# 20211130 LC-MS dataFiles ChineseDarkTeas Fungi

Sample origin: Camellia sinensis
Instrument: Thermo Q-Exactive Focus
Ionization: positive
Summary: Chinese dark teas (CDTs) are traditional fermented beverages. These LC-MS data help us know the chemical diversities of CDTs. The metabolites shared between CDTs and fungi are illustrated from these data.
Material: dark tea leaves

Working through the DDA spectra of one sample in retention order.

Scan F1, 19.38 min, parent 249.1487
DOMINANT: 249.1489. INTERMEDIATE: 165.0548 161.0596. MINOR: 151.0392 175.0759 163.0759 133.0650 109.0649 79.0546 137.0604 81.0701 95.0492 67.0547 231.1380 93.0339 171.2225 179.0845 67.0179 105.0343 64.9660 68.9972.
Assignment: Ion formula C15H21O3+; adduct and structure open. Estimated probability 1.00.
Peak formulas, by exact mass: 67.0179 C4H3O+; 67.0547 C5H7+; 68.9972 C3HO2+; 79.0546 C6H7+; 81.0701 C6H9+; 93.0339 C6H5O+; 95.0492 C6H7O+; 105.0343 C7H5O+; 109.0649 C7H9O+; 133.0650 C9H9O+; 137.0604 C8H9O2+; 151.0392 C8H7O3+ (C7H14 lost); 161.0596 C10H9O2+ (C5H12O lost); 163.0759 C10H11O2+ (C5H10O lost); 165.0548 C9H9O3+ (C6H12 lost); 175.0759 C11H11O2+ (C4H10O lost); 231.1380 C15H19O2+ (H2O lost); 249.1489 C15H21O3+ precursor

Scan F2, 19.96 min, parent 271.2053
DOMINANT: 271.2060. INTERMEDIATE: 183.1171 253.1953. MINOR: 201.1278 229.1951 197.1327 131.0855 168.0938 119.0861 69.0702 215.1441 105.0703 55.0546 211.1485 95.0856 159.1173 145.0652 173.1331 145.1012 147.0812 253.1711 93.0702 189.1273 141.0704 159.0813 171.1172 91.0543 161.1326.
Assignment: Precursor ion composition C19H27O+; no structure assigned.
Peak formulas, by exact mass: 55.0546 C4H7+; 69.0702 C5H9+; 91.0543 C7H7+; 93.0702 C7H9+; 95.0856 C7H11+; 105.0703 C8H9+; 119.0861 C9H11+; 131.0855 C10H11+; 141.0704 C11H9+; 145.0652 C10H9O+; 145.1012 C11H13+; 147.0812 C10H11O+; 159.0813 C11H11O+; 159.1173 C12H15+; 161.1326 C12H17+; 168.0938 C13H12+•; 171.1172 C13H15+; 173.1331 C13H17+ (C6H10O lost); 183.1171 C14H15+ (C5H12O lost); 189.1273 C13H17O+ (C6H10 lost); 197.1327 C15H17+ (C4H10O lost); 201.1278 C14H17O+ (C5H10 lost); 211.1485 C16H19+ (C3H8O lost); 215.1441 C15H19O+ (C4H8 lost); 229.1951 C17H25+ (C2H2O lost); 253.1953 C19H25+ (H2O lost); 271.2060 C19H27O+ precursor

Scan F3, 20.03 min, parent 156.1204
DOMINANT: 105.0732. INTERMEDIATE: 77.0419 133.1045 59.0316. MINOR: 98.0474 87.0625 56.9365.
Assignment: Unknown.

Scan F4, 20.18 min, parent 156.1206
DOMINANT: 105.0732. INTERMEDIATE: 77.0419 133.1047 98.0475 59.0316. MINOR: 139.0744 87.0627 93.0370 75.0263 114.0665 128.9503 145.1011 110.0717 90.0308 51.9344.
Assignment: Unknown.

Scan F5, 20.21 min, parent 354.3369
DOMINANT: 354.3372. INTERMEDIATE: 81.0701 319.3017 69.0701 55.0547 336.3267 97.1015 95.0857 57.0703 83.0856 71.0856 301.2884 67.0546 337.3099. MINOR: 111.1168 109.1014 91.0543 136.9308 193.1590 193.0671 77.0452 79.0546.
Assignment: Ion formula C22H44NO2+; adduct and structure open. Estimated probability 0.99.
Peak formulas, by exact mass: 55.0547 C4H7+; 57.0703 C4H9+; 67.0546 C5H7+; 69.0701 C5H9+; 71.0856 C5H11+; 79.0546 C6H7+; 81.0701 C6H9+; 83.0856 C6H11+; 91.0543 C7H7+; 95.0857 C7H11+; 97.1015 C7H13+; 109.1014 C8H13+; 111.1168 C8H15+; 193.1590 C13H21O+; 336.3267 C22H42NO+ (H2O lost); 337.3099 C22H41O2+ (NH3 lost); 354.3372 C22H44NO2+ precursor

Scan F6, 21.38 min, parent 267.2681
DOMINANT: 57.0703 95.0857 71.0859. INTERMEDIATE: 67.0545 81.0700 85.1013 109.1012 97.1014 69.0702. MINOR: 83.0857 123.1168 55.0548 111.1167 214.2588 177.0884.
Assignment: Ion formula C18H35O+; adduct and structure open. Likely class: Fatty Acyls. Estimated probability 1.00.
Peak formulas, by exact mass: 55.0548 C4H7+; 57.0703 C4H9+; 67.0545 C5H7+; 69.0702 C5H9+; 71.0859 C5H11+; 81.0700 C6H9+; 83.0857 C6H11+; 85.1013 C6H13+; 95.0857 C7H11+; 97.1014 C7H13+; 109.1012 C8H13+; 111.1167 C8H15+; 123.1168 C9H15+
